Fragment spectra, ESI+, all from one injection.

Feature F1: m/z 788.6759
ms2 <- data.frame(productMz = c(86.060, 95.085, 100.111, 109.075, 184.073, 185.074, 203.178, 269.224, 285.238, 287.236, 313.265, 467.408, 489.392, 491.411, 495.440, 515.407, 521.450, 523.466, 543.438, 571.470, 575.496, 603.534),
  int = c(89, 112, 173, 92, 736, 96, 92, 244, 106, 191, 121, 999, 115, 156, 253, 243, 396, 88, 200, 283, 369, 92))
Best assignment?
Level 4: C49H90NO6+.

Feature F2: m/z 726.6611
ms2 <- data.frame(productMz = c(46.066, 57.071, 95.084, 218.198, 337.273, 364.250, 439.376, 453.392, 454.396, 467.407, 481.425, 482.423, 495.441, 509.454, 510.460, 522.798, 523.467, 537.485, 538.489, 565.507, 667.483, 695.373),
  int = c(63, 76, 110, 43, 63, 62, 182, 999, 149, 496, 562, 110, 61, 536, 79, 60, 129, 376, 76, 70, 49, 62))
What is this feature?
Level 3: TG 41:0 | C44H84O6 | [M+NH4]+.

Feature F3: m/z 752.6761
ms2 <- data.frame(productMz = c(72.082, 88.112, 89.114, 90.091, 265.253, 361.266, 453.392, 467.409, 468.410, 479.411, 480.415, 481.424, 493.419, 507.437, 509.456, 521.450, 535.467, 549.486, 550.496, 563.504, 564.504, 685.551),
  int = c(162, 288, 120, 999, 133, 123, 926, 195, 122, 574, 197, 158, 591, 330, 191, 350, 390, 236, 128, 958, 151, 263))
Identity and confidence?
The ion is C46H90NO6+. Likely class: Glycerolipids.

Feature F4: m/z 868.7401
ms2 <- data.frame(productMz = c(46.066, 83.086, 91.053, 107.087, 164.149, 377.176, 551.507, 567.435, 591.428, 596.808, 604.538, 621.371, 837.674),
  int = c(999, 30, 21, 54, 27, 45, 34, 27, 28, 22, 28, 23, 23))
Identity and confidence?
Unknown.

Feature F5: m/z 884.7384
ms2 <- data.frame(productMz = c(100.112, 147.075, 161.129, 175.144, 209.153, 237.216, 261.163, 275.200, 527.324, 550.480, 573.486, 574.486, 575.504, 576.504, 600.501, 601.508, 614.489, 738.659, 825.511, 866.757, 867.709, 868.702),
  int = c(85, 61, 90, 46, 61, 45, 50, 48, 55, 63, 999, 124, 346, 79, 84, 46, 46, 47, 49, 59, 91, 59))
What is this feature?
Not annotated.

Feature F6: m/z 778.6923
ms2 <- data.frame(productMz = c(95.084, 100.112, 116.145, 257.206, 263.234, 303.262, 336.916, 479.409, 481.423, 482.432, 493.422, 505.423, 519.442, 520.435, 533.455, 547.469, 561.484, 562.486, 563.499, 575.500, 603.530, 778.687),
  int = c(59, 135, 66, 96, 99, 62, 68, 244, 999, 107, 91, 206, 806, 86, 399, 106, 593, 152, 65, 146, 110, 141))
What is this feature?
The ion is C48H92NO6+. Likely class: Glycerolipids.

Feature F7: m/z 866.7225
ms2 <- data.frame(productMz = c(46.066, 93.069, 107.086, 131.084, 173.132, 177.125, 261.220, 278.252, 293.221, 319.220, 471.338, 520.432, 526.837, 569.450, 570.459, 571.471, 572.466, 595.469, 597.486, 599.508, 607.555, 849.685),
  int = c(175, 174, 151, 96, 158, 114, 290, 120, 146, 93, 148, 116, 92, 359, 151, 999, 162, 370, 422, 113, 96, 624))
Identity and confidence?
The ion is C55H96NO6+. Likely class: Glycerolipids.

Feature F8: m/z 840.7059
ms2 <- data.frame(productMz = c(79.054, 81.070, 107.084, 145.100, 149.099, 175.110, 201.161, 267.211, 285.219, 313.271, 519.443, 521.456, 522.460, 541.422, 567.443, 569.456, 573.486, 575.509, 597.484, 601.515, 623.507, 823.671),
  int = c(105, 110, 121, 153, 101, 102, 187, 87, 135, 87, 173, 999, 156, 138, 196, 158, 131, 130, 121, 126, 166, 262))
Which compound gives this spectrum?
C53H94NO6+; most likely C53H90O6 as [M+NH4]+. No structure assigned. Likely class: Glycerolipids.

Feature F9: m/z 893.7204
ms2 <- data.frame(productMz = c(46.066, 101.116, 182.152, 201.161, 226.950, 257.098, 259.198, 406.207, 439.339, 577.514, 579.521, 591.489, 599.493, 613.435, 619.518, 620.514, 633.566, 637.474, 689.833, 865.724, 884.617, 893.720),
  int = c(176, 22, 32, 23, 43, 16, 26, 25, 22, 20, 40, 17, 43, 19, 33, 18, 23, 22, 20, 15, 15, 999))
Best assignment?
No annotation.

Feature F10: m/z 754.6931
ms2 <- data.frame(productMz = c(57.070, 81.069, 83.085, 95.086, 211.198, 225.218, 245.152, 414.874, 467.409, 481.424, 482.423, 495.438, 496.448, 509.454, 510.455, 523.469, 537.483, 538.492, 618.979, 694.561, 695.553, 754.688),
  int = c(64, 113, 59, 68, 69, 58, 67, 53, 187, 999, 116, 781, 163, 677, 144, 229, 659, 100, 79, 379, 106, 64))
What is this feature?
[M+NH4]+ of TG 43:0, C46H88O6 (rule-based lipid annotation).

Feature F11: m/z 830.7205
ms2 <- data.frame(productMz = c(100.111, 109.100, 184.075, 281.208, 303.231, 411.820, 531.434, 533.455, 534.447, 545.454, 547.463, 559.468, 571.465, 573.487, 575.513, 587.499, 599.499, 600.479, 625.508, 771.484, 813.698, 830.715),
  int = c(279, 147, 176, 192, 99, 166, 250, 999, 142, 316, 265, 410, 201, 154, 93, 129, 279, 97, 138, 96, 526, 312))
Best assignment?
The ion is C52H96NO6+. Likely class: Glycerolipids.

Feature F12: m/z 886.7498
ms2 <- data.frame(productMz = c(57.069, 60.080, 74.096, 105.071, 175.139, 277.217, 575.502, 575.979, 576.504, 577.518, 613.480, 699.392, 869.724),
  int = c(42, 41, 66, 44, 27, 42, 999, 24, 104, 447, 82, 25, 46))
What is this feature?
Best ion formula, uncertain: C55H100NO7+.

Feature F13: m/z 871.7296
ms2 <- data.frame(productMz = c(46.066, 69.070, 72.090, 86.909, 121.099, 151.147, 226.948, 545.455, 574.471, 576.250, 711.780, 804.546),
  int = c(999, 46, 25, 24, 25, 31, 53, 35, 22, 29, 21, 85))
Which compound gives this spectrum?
Unassigned.

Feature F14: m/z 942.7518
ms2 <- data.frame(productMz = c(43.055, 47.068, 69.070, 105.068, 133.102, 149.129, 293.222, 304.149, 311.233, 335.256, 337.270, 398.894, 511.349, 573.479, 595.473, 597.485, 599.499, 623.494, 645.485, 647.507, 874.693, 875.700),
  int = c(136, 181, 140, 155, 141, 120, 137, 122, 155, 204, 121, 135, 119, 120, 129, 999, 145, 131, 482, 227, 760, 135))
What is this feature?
The ion is C61H100NO6+. Likely class: Glycerolipids.

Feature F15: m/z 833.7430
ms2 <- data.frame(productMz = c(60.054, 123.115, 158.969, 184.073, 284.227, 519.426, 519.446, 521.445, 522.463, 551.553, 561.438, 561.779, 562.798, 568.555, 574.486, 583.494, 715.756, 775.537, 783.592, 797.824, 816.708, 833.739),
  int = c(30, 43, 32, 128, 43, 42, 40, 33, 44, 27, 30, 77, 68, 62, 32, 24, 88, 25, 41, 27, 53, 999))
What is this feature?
No confident match or formula.

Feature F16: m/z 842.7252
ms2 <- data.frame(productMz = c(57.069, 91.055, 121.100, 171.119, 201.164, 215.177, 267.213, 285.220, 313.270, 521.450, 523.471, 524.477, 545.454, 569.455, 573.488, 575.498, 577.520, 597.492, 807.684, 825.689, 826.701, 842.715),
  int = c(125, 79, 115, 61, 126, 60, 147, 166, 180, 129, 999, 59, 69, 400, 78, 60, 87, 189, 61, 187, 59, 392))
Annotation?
C53H96NO6+; most likely C53H92O6 as [M+NH4]+. No structure assigned. Likely class: Glycerolipids.

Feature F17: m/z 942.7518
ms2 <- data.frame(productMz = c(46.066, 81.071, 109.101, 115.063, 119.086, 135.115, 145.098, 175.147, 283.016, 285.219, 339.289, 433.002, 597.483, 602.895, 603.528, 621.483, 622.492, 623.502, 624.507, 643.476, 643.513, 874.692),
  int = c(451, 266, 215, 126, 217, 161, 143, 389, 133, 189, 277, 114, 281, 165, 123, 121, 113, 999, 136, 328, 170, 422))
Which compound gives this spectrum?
The ion is C61H100NO6+. Likely class: Glycerolipids.

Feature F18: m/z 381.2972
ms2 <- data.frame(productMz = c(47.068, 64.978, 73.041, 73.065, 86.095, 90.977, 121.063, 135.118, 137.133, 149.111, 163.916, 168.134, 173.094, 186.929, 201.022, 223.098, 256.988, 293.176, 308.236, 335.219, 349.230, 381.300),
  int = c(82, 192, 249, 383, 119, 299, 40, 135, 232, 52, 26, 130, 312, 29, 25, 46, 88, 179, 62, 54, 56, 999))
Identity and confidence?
Unassigned.

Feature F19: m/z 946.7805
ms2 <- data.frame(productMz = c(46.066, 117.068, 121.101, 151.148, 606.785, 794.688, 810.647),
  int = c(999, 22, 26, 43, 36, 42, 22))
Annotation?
Unassigned.

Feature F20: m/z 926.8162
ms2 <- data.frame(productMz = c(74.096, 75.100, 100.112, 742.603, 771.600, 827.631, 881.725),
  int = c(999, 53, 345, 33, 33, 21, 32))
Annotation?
The ion is C59H108NO6+. Likely class: Glycerolipids.

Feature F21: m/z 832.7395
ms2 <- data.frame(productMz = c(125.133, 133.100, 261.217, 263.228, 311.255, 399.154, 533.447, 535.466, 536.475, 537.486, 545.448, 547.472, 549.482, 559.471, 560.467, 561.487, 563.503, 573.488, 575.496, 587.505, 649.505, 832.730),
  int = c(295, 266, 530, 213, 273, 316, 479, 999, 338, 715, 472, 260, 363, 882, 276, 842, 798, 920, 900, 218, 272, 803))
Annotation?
Formula only (level 4): ion C52H98NO6+; adduct uncertain.

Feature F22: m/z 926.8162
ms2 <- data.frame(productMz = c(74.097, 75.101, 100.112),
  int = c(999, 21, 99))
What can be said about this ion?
The ion is C59H108NO6+. Likely class: Glycerolipids.

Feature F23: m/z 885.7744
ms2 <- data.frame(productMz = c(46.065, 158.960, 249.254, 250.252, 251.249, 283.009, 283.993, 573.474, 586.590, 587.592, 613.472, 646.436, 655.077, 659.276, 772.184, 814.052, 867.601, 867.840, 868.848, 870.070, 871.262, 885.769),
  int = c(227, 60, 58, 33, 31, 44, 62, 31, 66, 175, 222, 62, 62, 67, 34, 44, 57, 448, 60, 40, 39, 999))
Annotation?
Not annotated.

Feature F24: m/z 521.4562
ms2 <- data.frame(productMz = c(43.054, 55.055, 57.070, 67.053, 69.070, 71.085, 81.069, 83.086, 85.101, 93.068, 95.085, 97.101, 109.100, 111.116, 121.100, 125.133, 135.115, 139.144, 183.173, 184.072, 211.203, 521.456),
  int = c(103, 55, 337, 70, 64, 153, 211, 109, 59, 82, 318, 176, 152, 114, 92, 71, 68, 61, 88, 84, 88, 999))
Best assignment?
C33H61O4+; most likely C33H62O5 as [M+H-H2O]+. No structure assigned. Likely class: Glycerolipids.

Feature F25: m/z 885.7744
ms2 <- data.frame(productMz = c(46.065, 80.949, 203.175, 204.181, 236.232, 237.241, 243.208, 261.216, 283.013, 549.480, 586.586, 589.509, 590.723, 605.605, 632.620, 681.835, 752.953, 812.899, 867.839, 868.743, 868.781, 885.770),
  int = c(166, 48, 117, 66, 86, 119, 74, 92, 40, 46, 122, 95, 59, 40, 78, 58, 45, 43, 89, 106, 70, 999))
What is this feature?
No confident match or formula.

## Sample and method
Organism: Homo sapiens
Instrument: 6545 Q-TOF LC/MS
Dataset: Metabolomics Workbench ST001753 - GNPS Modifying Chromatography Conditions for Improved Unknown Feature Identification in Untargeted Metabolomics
